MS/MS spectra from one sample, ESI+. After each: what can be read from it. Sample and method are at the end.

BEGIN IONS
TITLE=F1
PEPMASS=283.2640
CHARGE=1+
55.0553 21 C4H7+
57.0709 45 C4H9+
67.0552 25 C5H7+
69.0709 56 C5H9+
71.0865 37 C5H11+
81.0707 56 C6H9+
83.0863 57 C6H11+
85.1019 29 C6H13+ (loss of C12H22O2)
89.0605 80
93.0707 21 C7H9+ (loss of C11H26O2)
95.0862 100 C7H11+ (loss of C11H24O2)
97.0655 23 C6H9O+ (loss of C12H26O)
97.1019 33 C7H13+ (loss of C11H22O2)
101.0605 21 C5H9O2+ (loss of C13H26)
107.0861 24 C8H11+ (loss of C10H24O2)
109.1018 55 C8H13+ (loss of C10H22O2)
121.1020 34 C9H13+ (loss of C9H22O2)
123.1171 22 C9H15+ (loss of C9H20O2)
133.0864 34
135.1175 33 C10H15+ (loss of C8H20O2)
149.1326 23 C11H17+ (loss of C7H18O2)
283.2643 47 precursor
END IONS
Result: Ion C18H35O2+, likely [M+H]+ of C18H34O2; structure open. RT 16.8 min.

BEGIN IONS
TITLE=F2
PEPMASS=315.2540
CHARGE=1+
57.0710 20 C4H9+
67.0553 50 C5H7+
69.0709 19 C5H9+
81.0707 100 C6H9+
85.1018 26 C6H13+
93.0710 18 C7H9+
95.0863 87 C7H11+
107.0865 15 C8H11+
109.1019 51 C8H13+
113.0966 51 C7H13O+
121.1018 26 C9H13+ (loss of C9H22O4)
123.1175 40 C9H15+ (loss of C9H20O4)
131.0863 14 C10H11+ (loss of C8H24O4)
133.1018 25 C10H13+ (loss of C8H22O4)
135.1174 22 C10H15+ (loss of C8H20O4)
137.1331 29 C10H17+ (loss of C8H18O4)
149.1329 42 C11H17+ (loss of C7H18O4)
173.1337 15 C13H17+ (loss of C5H18O4)
195.1384 25
243.2122 18 C18H27+ (loss of H8O4)
261.2225 19 C18H29O+ (loss of 3 H2O)
279.2328 78 C18H31O2+ (loss of 2 H2O)
END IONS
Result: Ion C18H35O4+, likely [M+H]+ of C18H34O4; structure open. RT 16.8 min.
Possible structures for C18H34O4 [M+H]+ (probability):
18-hydroxy-(9,10)-epoxy-octadecanoate, O=C(O)CCCCCCCC1OC1CCCCCCCCO (10%)
other (90%)

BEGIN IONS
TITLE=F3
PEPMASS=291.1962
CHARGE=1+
67.0550 8 C5H7+
69.0707 8 C5H9+
79.0548 7 C6H7+
81.0709 8 C6H9+
91.0549 8 C7H7+
93.0705 8 C7H9+ (loss of C11H18O3)
95.0862 9 C7H11+ (loss of C11H16O3)
107.0860 10 C8H11+ (loss of C10H16O3)
109.0656 7 C7H9O+ (loss of C11H18O2)
109.1019 17 C8H13+ (loss of C10H14O3)
121.0287 60 C7H5O2+ (loss of C11H22O)
121.1017 10 C9H13+ (loss of C9H14O3)
131.0860 19 C10H11+ (loss of C8H16O3)
133.1013 25 C10H13+ (loss of C8H14O3)
145.1018 8 C11H13+ (loss of C7H14O3)
147.0807 11 C10H11O+ (loss of C8H16O2)
147.1176 10 C11H15+ (loss of C7H12O3)
175.1121 7 C12H15O+ (loss of C6H12O2)
197.0602 22
255.1761 8 C18H23O+ (loss of 2 H2O)
273.1856 100 C18H25O2+ (loss of H2O)
291.1948 42 precursor
END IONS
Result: Composition C18H27O3+; not identified further. RT 16.8 min.

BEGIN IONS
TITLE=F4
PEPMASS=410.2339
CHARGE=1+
98.9848 8
199.1703 4
228.0486 6
229.1592 20 C16H21O+ (loss of C9H11NO3)
364.2280 100 C24H30NO2+ (loss of CH2O2)
365.2314 4
392.2234 23 C25H30NO3+ (loss of H2O)
END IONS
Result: Ion C25H32NO4+, likely [M+H]+ of C25H31NO4; structure open. RT 16.8 min.

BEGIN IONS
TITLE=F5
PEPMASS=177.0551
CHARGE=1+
59.0502 29
93.0704 4 C7H9+ (loss of C3O3)
95.0862 9
107.0862 6
108.9738 4
109.1019 4
117.0346 5 C8H5O+ (loss of C2H4O2)
117.0704 5
121.1019 15
131.0854 7
135.0806 4
135.1172 4
145.0288 50 C9H5O2+ (loss of CH4O)
149.0238 100 C8H5O3+ (loss of C2H4)
149.0608 4 C9H9O2+ (loss of CO)
149.0960 6
159.0808 8
159.1177 9
163.8326 4
175.0647 4
177.0550 46 precursor
END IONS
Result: Composition C10H9O3+; not identified further. RT 16.8 min.
Possible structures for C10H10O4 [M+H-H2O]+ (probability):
Monoethyl phthalate, CCOC(=O)c1ccccc1C(=O)O (14%)
other (86%)

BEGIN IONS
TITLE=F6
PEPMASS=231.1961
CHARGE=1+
55.0552 5 C4H7+ (loss of C9H20O3)
57.0708 5 C4H9+ (loss of C9H18O3)
69.0343 2
69.0708 18 C5H9+ (loss of C8H18O3)
72.0816 1
79.0549 1
81.0707 4 C6H9+ (loss of C7H18O3)
83.0499 3
93.0705 2
95.0861 4 C7H11+ (loss of C6H16O3)
97.0654 12 C6H9O+ (loss of C7H18O2)
97.1019 80 C7H13+ (loss of C6H14O3)
99.0812 2
109.1018 1
111.1174 57 C8H15+ (loss of C5H12O3)
115.0756 1
121.1016 9 C9H13+ (loss of C4H14O3)
135.1170 4 C10H15+ (loss of C3H12O3)
139.1121 94
149.1329 1
157.1228 100 C9H17O2+ (loss of C4H10O)
175.1333 4
END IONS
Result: Ion C13H27O3+, likely [M+H]+ of C13H26O3; structure open. RT 16.9 min.

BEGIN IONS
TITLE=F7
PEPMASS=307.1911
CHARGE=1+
67.0551 17 C5H7+
79.0549 10 C6H7+
81.0708 17 C6H9+
85.0655 9 C5H9O+
93.0706 67 C7H9+
95.0862 8 C7H11+
107.0860 20 C8H11+
109.0658 7 C7H9O+ (loss of C11H18O3)
109.1011 14 C8H13+ (loss of C10H14O4)
111.0811 26 C7H11O+ (loss of C11H16O3)
121.1014 23 C9H13+ (loss of C9H14O4)
137.0601 8 C8H9O2+ (loss of C10H18O2)
149.1329 80 C11H17+ (loss of C7H10O4)
165.0549 17 C9H9O3+ (loss of C9H18O)
169.1015 24
183.1176 6
215.1081 18
225.1646 50 C17H21+ (loss of CH6O4)
243.1757 8 C17H23O+ (loss of CH2O2 + H2O)
253.1592 24 C18H21O+ (loss of 3 H2O)
271.1704 100 C18H23O2+ (loss of 2 H2O)
289.1803 19 C18H25O3+ (loss of H2O)
END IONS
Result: Composition C18H27O4+; not identified further. RT 16.9 min.

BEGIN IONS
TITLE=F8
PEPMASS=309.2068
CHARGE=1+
57.0345 15 C3H5O+
67.0552 40 C5H7+
69.0708 24 C5H9+
81.0707 30 C6H9+
83.0863 12 C6H11+
95.0862 40 C7H11+
109.1018 58 C8H13+
119.0859 23 C9H11+ (loss of C9H18O4)
131.0861 17 C10H11+ (loss of C8H18O4)
137.0968 14 C9H13O+ (loss of C9H16O3)
145.1018 15 C11H13+ (loss of C7H16O4)
147.0808 23 C10H11O+ (loss of C8H18O3)
163.0758 12 C10H11O2+ (loss of C8H18O2)
165.0915 100 C10H13O2+ (loss of C8H16O2)
171.1173 22
177.0911 11 C11H13O2+ (loss of C7H16O2)
189.0917 14
227.1799 52 C17H23+ (loss of CH6O4)
245.1907 26 C17H25O+ (loss of CH2O2 + H2O)
255.1756 15 C18H23O+ (loss of 3 H2O)
273.1856 43 C18H25O2+ (loss of 2 H2O)
291.1959 12 C18H27O3+ (loss of H2O)
END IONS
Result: Composition C18H29O4+; not identified further. RT 16.9 min.

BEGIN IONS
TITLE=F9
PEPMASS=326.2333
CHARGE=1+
57.0344 12 C3H5O+
67.0552 26 C5H7+
69.0707 14 C5H9+
81.0706 24 C6H9+
95.0863 19 C7H11+
98.9851 14
109.1017 58 C8H13+
111.0810 11 C7H11O+
119.0862 21 C9H11+
127.1122 11 C8H15O+ (loss of C10H17NO3)
131.0858 13 C10H11+ (loss of C8H21NO4)
137.0964 16 C9H13O+ (loss of C9H19NO3)
145.1012 15 C11H13+ (loss of C7H19NO4)
147.0810 21 C10H11O+ (loss of C8H21NO3)
165.0915 100 C10H13O2+ (loss of C8H19NO2)
171.1171 16 C13H15+ (loss of C5H17NO4)
189.0916 12
227.1796 43 C17H23+ (loss of CH9NO4)
245.1907 20 C17H25O+ (loss of CH7NO3)
255.1755 14 C18H23O+ (loss of H9NO3)
273.1855 31 C18H25O2+ (loss of 2 H2O + NH3)
291.1963 12 C18H27O3+ (loss of H2O + NH3)
END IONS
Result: Ion C18H32NO4+, likely [M+NH4]+ of C18H28O4; structure open. RT 16.9 min.

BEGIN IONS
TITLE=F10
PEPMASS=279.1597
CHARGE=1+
57.0709 15
67.0551 17 C5H7+
69.0708 5 C5H9+
81.0707 30 C6H9+ (loss of C10H14O4)
83.0863 3
86.0972 6
93.0706 8 C7H9+ (loss of C9H14O4)
95.0499 4
95.0863 28 C7H11+ (loss of C9H12O4)
107.0863 7
109.1019 19 C8H13+ (loss of C8H10O4)
121.1019 7 C9H13+ (loss of C7H10O4)
123.1172 10 C9H15+ (loss of C7H8O4)
133.1017 4 C10H13+ (loss of C6H10O4)
135.1169 4 C10H15+ (loss of C6H8O4)
137.1328 6 C10H17+ (loss of C6H6O4)
149.0238 100 C8H5O3+ (loss of C8H18O)
149.0963 5
167.0344 4 C8H7O4+ (loss of C8H16)
173.1333 4
243.2117 4
261.2220 6
END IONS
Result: Formula C16H22O4, ion [M+H]+. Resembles Dibutyl phthalate (CCCCOC(=O)c1ccccc1C(=O)OCCCC) but not peak for peak; possibly an isomer. RT 16.9 min.

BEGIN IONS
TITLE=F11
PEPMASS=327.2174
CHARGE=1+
67.0551 17 C5H7+
69.0708 20 C5H9+
81.0706 17 C6H9+
89.0607 15
95.0166 23
95.0861 31 C7H11+
97.1018 22 C7H13+
98.9848 36
109.1017 45 C8H13+
119.0862 16 C9H11+
131.0858 14 C10H11+ (loss of C8H20O5)
133.0864 14
137.0964 14 C9H13O+ (loss of C9H18O4)
147.0806 21 C10H11O+ (loss of C8H20O4)
165.0915 100 C10H13O2+ (loss of C8H18O3)
166.0950 22
227.1798 27 C17H23+ (loss of CH8O5)
228.1837 14
273.1853 32 C18H25O2+ (loss of 3 H2O)
274.1892 27
291.1960 18 C18H27O3+ (loss of 2 H2O)
292.2002 15
END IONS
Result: Ion C18H31O5+, likely [M+H]+ of C18H30O5; structure open. RT 16.9 min.

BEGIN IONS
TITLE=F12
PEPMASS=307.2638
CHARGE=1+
69.0707 13 C5H9+
79.0552 5 C6H7+
81.0707 18 C6H9+
85.0656 36 C5H9O+
93.0707 24 C7H9+
95.0862 25 C7H11+
107.0861 14 C8H11+
109.0655 6 C7H9O+ (loss of C13H26O)
109.1019 23 C8H13+ (loss of C12H22O2)
111.0811 100 C7H11O+ (loss of C13H24O)
123.1172 6 C9H15+ (loss of C11H20O2)
133.1017 7 C10H13+ (loss of C10H22O2)
143.0864 5 C11H11+ (loss of C9H24O2)
149.1329 19 C11H17+ (loss of C9H18O2)
151.0762 6 C9H11O2+ (loss of C11H24)
169.1019 6
207.1387 6 C13H19O2+ (loss of C7H16)
225.1650 7
243.1759 5
271.1702 31
289.1826 6
307.2634 5 precursor
END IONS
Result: Composition C20H35O2+; not identified further. RT 16.9 min.

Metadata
Organism or sample type: Mus musculus
MS platform: Q-Exactive
Study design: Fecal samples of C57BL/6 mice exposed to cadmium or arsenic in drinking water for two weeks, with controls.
Medium: drinking water
Strain: C57BL/6
Time: 2 weeks exposure
Method: nanoLC Q-Exactive positive DDA
Material: feces
Title: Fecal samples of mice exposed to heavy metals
